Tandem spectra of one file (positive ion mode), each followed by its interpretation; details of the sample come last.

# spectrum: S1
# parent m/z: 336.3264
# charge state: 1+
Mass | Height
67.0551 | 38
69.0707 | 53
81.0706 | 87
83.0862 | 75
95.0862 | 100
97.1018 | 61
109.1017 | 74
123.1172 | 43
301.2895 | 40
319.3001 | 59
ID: The ion is C22H42NO+. tR 3.3 min. Energy setting: 27.5.
Peak formulas, by exact mass: 67.0551 C5H7+; 69.0707 C5H9+; 81.0706 C6H9+; 83.0862 C6H11+; 95.0862 C7H11+; 97.1018 C7H13+; 109.1017 C8H13+; 123.1172 C9H15+; 301.2895 C22H37+ (loss of H2O + NH3); 319.3001 C22H39O+ (loss of NH3)

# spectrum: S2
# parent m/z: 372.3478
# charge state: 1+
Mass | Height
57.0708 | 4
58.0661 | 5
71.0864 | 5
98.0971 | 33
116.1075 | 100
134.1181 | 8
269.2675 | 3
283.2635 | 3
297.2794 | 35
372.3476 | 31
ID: Likely formula C22H45NO3 ([M+H]+, ion C22H46NO3+). Class: Fatty Acyls. tR 3.3 min. Energy setting: 27.5.
Candidates for C22H45NO3 [M+H]+, with the chance of each: 30% N,N-bis(2-hydroxypropyl)hexadecanamide, CCCCCCCCCCCCCCCC(=O)N(CC(C)O)CC(C)O; 70% none of these
Peak formulas, by exact mass: 57.0708 C4H9+; 58.0661 C3H8N+; 71.0864 C5H11+; 98.0971 C6H12N+; 116.1075 C6H14NO+; 134.1181 C6H16NO2+; 297.2794 C19H37O2+ (loss of C3H9NO); 372.3476 precursor

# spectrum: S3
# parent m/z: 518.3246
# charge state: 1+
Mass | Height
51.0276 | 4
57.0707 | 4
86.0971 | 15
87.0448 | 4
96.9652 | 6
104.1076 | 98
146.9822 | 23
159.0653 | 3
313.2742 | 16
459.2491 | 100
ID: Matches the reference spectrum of LPC 16:0: C24H50NO7P, ion [M+Na]+. Branching and the place of the chain on the backbone are not determined. Belongs to lysophosphatidylcholine. tR 3.3 min. Energy setting: 27.5.
Peak formulas, by exact mass: 86.0971 C5H12N+; 104.1076 C5H14NO+; 146.9822 C2H5NaO4P+; 313.2742 C19H37O3+; 459.2491 C21H41NaO7P+ (loss of C3H9N)

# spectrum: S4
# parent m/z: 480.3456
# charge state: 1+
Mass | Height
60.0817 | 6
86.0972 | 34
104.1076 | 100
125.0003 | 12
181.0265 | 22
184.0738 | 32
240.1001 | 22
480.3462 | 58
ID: The ion is C24H51NO6P+. Class: Glycerophospholipids. tR 3.7 min. Energy setting: 27.5.
Peak formulas, by exact mass: 60.0817 C3H10N+; 86.0972 C5H12N+; 104.1076 C5H14NO+; 125.0003 C2H6O4P+; 181.0265 C5H10O5P+; 184.0738 C5H15NO4P+; 240.1001 C8H19NO5P+; 480.3462 precursor

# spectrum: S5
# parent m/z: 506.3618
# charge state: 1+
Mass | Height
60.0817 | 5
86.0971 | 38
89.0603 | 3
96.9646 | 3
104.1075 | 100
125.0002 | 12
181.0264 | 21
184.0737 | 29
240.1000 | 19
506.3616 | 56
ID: [M+H]+ of LPC O-18:2, C26H52NO6P. tR 3.8 min. Energy setting: 27.5.
Peak formulas, by exact mass: 60.0817 C3H10N+; 86.0971 C5H12N+; 104.1075 C5H14NO+; 125.0002 C2H6O4P+; 181.0264 C5H10O5P+; 184.0737 C5H15NO4P+; 240.1000 C8H19NO5P+; 506.3616 precursor

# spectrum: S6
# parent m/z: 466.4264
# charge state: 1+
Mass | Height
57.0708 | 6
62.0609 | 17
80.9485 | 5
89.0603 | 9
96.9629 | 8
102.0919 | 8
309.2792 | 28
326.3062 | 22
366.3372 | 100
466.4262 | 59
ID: Likely formula C29H55NO3 ([M+H]+, ion C29H56NO3+). Class: Fatty Acyls. tR 4.0 min. Energy setting: 27.5.
Candidates for C29H55NO3 [M+H]+, with the chance of each: 17% CCCCCCCCC=CCCCCCCCC(=O)OCCN1C(C)(C)CC(O)CC1(C)C (in silico); 83% none of these
Peak formulas, by exact mass: 57.0708 C4H9+; 62.0609 C2H8NO+; 102.0919 C5H12NO+; 309.2792 C20H37O2+; 326.3062 C20H40NO2+; 366.3372 C23H44NO2+; 466.4262 precursor

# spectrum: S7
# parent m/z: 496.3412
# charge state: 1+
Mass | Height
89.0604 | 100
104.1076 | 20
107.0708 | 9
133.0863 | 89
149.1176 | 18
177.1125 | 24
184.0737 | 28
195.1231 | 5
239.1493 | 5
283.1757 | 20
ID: The ion is C24H51NO7P+. Class: Glycerophospholipids. tR 4.1 min. Energy setting: 27.5.
Peak formulas, by exact mass: 104.1076 C5H14NO+; 107.0708 C4H11O3+; 149.1176 C7H17O3+; 184.0737 C5H15NO4P+

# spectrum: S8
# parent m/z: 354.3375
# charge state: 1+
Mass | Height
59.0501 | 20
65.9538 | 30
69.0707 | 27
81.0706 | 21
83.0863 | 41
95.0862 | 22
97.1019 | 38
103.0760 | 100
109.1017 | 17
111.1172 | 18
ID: The ion is C22H44NO2+. tR 4.4 min. Energy setting: 27.5.
Peak formulas, by exact mass: 59.0501 C3H7O+; 69.0707 C5H9+; 81.0706 C6H9+; 83.0863 C6H11+; 95.0862 C7H11+; 97.1019 C7H13+; 103.0760 C5H11O2+; 109.1017 C8H13+; 111.1172 C8H15+

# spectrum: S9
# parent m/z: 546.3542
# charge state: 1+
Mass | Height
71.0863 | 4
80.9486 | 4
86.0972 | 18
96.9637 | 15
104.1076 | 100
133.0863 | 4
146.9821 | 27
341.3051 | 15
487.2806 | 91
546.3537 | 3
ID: LPC 18:0, C26H54NO7P, [M+Na]+ (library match). Compound class: lysophosphatidylcholine. tR 4.6 min. Energy setting: 27.5.
Peak formulas, by exact mass: 86.0972 C5H12N+; 104.1076 C5H14NO+; 146.9821 C2H5NaO4P+; 341.3051 C21H41O3+; 487.2806 C23H45NaO7P+ (loss of C3H9N); 546.3537 precursor

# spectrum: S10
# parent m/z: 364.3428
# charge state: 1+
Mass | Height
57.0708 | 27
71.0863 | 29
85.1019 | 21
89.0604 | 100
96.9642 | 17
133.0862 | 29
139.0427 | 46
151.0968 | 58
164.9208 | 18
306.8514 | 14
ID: Likely formula C20H42O4 ([M+NH4]+, ion C20H46NO4+). Class: Organooxygen compounds. tR 4.7 min. Energy setting: 27.5.
Candidates for C20H42O4 [M+NH4]+, with the chance of each: 52% 2-[2-(2-tetradecoxyethoxy)ethoxy]ethanol, CCCCCCCCCCCCCCOCCOCCOCCO; 7% 2-[2-(2-tetradecan-2-yloxyethoxy)ethoxy]ethanol, CCCCCCCCCCCCC(C)OCCOCCOCCO; 41% none of these
Peak formulas, by exact mass: 57.0708 C4H9+; 71.0863 C5H11+; 85.1019 C6H13+; 151.0968 C6H15O4+

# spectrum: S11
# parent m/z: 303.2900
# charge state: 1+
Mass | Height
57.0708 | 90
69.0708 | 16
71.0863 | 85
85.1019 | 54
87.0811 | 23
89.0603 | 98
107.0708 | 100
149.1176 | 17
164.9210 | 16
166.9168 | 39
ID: Likely formula C18H38O3 ([M+H]+, ion C18H39O3+). Class: Organooxygen compounds. tR 4.8 min. Energy setting: 27.5.
Candidates for C18H38O3 [M+H]+, with the chance of each: 49% 2-(2-tetradecoxyethoxy)ethanol, CCCCCCCCCCCCCCOCCOCCO; 51% none of these
Peak formulas, by exact mass: 57.0708 C4H9+; 69.0708 C5H9+; 71.0863 C5H11+; 85.1019 C6H13+; 87.0811 C5H11O+; 107.0708 C4H11O3+; 149.1176 C7H17O3+

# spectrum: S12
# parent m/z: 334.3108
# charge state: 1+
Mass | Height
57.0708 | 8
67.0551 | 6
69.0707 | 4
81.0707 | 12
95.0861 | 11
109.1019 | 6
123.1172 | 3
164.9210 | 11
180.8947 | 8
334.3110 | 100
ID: The ion is C22H40NO+. tR 5.0 min. Energy setting: 27.5.
Peak formulas, by exact mass: 57.0708 C4H9+; 67.0551 C5H7+; 69.0707 C5H9+; 81.0707 C6H9+; 95.0861 C7H11+; 109.1019 C8H13+; 123.1172 C9H15+; 334.3110 precursor

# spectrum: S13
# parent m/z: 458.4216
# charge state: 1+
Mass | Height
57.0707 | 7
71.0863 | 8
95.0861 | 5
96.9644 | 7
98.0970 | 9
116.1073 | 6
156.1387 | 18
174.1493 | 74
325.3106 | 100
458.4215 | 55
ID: The ion is C27H56NO4+. Class: Fatty Acyls. tR 5.1 min. Energy setting: 27.5.
Peak formulas, by exact mass: 57.0707 C4H9+; 71.0863 C5H11+; 95.0861 C7H11+; 98.0970 C6H12N+; 116.1073 C6H14NO+; 156.1387 C9H18NO+; 174.1493 C9H20NO2+; 325.3106 C21H41O2+; 458.4215 precursor

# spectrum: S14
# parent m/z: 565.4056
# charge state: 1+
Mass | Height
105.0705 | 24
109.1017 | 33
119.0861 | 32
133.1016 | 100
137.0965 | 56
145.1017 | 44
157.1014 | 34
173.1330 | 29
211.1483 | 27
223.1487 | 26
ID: Likely formula C40H52O2 ([M+H]+, ion C40H53O2+). Class: Prenol lipids. tR 5.4 min. Energy setting: 27.5.
Candidates for C40H52O2 [M+H]+, with the chance of each: 16% CC(C#CC1=C(C)CC(O)CC1(C)C)=CC=CC(C)=CC=CC=C(C)C=CC=C(C)C#CC1C(C)=CC(O)CC1(C)C; 84% none of these
Peak formulas, by exact mass: 105.0705 C8H9+; 109.1017 C8H13+; 119.0861 C9H11+; 133.1016 C10H13+; 137.0965 C9H13O+; 145.1017 C11H13+; 157.1014 C12H13+; 173.1330 C13H17+; 211.1483 C16H19+; 223.1487 C17H19+

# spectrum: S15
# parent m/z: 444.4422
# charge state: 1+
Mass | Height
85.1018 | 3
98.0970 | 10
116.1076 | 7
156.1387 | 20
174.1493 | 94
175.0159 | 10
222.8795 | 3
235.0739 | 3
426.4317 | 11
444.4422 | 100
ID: Likely formula C27H57NO3 ([M+H]+, ion C27H58NO3+). tR 5.4 min. Energy setting: 27.5.
Candidates for C27H57NO3 [M+H]+, with the chance of each: 10% CCCCCCCCCCCCCCCCCCOC(C)CN(CC(C)O)CC(C)O (in silico); 90% none of these
Peak formulas, by exact mass: 98.0970 C6H12N+; 116.1076 C6H14NO+; 156.1387 C9H18NO+; 174.1493 C9H20NO2+; 426.4317 C27H56NO2+ (loss of H2O); 444.4422 precursor

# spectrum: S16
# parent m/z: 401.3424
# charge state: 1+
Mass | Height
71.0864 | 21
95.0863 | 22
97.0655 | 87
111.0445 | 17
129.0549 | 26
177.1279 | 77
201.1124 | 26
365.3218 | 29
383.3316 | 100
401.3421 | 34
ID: The ion is C27H45O2+. Class: Steroids and steroid derivatives. tR 5.5 min. Energy setting: 27.5.
Peak formulas, by exact mass: 71.0864 C5H11+; 95.0863 C7H11+; 97.0655 C6H9O+; 111.0445 C6H7O2+; 177.1279 C12H17O+; 365.3218 C27H41+ (loss of 2 H2O); 383.3316 C27H43O+ (loss of H2O); 401.3421 precursor

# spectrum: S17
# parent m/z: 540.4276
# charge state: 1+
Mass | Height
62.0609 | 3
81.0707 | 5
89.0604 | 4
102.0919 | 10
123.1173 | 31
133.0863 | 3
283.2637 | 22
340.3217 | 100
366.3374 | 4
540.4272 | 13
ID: The ion is C31H58NO6+. Class: Fatty Acyls. tR 5.6 min. Energy setting: 27.5.
Peak formulas, by exact mass: 81.0707 C6H9+; 102.0919 C5H12NO+; 123.1173 C9H15+; 283.2637 C18H35O2+; 340.3217 C21H42NO2+; 366.3374 C23H44NO2+; 540.4272 precursor

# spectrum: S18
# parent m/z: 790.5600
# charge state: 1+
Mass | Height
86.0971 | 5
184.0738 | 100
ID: The ion is C42H81NO10P+. Class: Glycerophospholipids. tR 5.6 min. Energy setting: 27.5.
Peak formulas, by exact mass: 86.0971 C5H12N+; 184.0738 C5H15NO4P+

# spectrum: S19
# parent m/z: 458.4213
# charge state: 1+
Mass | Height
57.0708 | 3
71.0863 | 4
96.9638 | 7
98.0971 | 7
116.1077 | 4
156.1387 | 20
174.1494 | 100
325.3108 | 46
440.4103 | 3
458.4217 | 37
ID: The ion is C27H56NO4+. Class: Fatty Acyls. tR 5.7 min. Energy setting: 27.5.
Peak formulas, by exact mass: 98.0971 C6H12N+; 116.1077 C6H14NO+; 156.1387 C9H18NO+; 174.1494 C9H20NO2+; 325.3108 C21H41O2+; 458.4217 precursor

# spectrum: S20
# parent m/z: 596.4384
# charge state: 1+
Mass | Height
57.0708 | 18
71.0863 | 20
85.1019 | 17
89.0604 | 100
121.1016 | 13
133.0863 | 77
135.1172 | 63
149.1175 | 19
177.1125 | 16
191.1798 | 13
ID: Best ion formula, uncertain: C30H62NO10+. tR 6.6 min. Energy setting: 27.5.
Peak formulas, by exact mass: 57.0708 C4H9+; 71.0863 C5H11+; 85.1019 C6H13+; 89.0604 C4H9O2+; 121.1016 C9H13+; 133.0863 C6H13O3+; 135.1172 C10H15+; 149.1175 C7H17O3+; 177.1125 C8H17O4+; 191.1798 C14H23+

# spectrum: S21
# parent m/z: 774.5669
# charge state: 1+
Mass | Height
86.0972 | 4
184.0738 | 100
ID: The ion is C42H81NO9P+. Class: Glycerophospholipids. tR 6.8 min. Energy setting: 27.5.
Peak formulas, by exact mass: 86.0972 C5H12N+; 184.0738 C5H15NO4P+

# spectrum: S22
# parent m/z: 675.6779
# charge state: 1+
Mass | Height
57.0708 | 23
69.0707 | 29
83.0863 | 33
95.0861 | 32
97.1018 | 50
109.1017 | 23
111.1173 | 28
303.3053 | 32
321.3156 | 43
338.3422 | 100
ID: The ion is C44H87N2O2+. Class: Fatty Acyls. tR 7.0 min. Energy setting: 27.5.
Peak formulas, by exact mass: 57.0708 C4H9+; 69.0707 C5H9+; 83.0863 C6H11+; 95.0861 C7H11+; 97.1018 C7H13+; 109.1017 C8H13+; 111.1173 C8H15+; 303.3053 C22H39+; 321.3156 C22H41O+; 338.3422 C22H44NO+

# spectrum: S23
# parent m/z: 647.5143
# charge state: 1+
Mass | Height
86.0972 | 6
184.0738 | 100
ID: Level 3: SM 30:1;O2 | C35H71N2O6P | [M+H]+. tR 7.1 min. Energy setting: 27.5.
Peak formulas, by exact mass: 86.0972 C5H12N+; 184.0738 C5H15NO4P+

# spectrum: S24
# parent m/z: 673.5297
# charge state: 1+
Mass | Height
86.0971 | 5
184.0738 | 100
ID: Likely formula C37H73N2O6P ([M+H]+, ion C37H74N2O6P+). Class: Sphingolipids. tR 7.2 min. Energy setting: 27.5.
Peak formulas, by exact mass: 86.0971 C5H12N+; 184.0738 C5H15NO4P+

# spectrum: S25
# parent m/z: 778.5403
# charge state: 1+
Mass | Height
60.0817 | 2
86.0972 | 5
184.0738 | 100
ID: Level 3: PC 36:6 | C44H76NO8P | [M+H]+. Only the total of carbons and double bonds is known. tR 7.7 min. Energy setting: 27.5.
Peak formulas, by exact mass: 86.0972 C5H12N+; 184.0738 C5H15NO4P+

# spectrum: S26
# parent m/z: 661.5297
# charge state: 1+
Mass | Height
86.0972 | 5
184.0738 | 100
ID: Fragments are those of a sphingomyelin. Mass fits SM 31:1;O2, C36H73N2O6P, as [M+H]+. tR 7.7 min. Energy setting: 27.5.
Peak formulas, by exact mass: 86.0972 C5H12N+; 184.0738 C5H15NO4P+

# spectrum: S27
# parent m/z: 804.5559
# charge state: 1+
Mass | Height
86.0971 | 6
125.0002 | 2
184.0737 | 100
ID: Fragments are those of a phosphatidylcholine. Mass fits PC 38:7, C46H78NO8P, as [M+H]+. tR 7.9 min. Energy setting: 27.5.
Peak formulas, by exact mass: 86.0971 C5H12N+; 184.0737 C5H15NO4P+

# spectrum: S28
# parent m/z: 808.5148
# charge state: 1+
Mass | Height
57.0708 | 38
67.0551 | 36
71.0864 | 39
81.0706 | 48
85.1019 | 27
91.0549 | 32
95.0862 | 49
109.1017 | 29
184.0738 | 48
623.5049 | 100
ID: Fragments are those of a phosphatidylserine. Mass fits PS 38:6, C44H74NO10P, as [M+H]+. tR 8.0 min. Energy setting: 27.5.
Peak formulas, by exact mass: 57.0708 C4H9+; 67.0551 C5H7+; 71.0864 C5H11+; 81.0706 C6H9+; 85.1019 C6H13+; 91.0549 C7H7+; 95.0862 C7H11+; 109.1017 C8H13+

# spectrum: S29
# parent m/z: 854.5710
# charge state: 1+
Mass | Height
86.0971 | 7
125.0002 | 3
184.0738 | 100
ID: Level 3: PC 42:10 | C50H80NO8P | [M+H]+. Only the total of carbons and double bonds is known. tR 8.1 min. Energy setting: 27.5.
Peak formulas, by exact mass: 86.0971 C5H12N+; 184.0738 C5H15NO4P+

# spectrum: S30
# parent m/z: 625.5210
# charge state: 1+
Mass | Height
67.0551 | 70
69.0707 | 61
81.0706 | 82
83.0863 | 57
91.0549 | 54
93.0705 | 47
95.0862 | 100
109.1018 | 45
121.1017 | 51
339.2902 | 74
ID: The ion is C41H69O4+. Class: Glycerolipids. tR 8.2 min. Energy setting: 27.5.
Peak formulas, by exact mass: 67.0551 C5H7+; 69.0707 C5H9+; 81.0706 C6H9+; 83.0863 C6H11+; 91.0549 C7H7+; 93.0705 C7H9+; 95.0862 C7H11+; 109.1018 C8H13+; 121.1017 C9H13+; 339.2902 C21H39O3+

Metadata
Species: Homo sapiens
Acquired on: Thermo Q Exactive Orbitrap
Preparation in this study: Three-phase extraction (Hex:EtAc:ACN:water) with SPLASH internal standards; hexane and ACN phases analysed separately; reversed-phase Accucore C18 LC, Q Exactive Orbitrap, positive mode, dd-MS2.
Material: adipose tissue
Clinical group: healthy
Extract: acetonitrile phase (polar lipids)
Sample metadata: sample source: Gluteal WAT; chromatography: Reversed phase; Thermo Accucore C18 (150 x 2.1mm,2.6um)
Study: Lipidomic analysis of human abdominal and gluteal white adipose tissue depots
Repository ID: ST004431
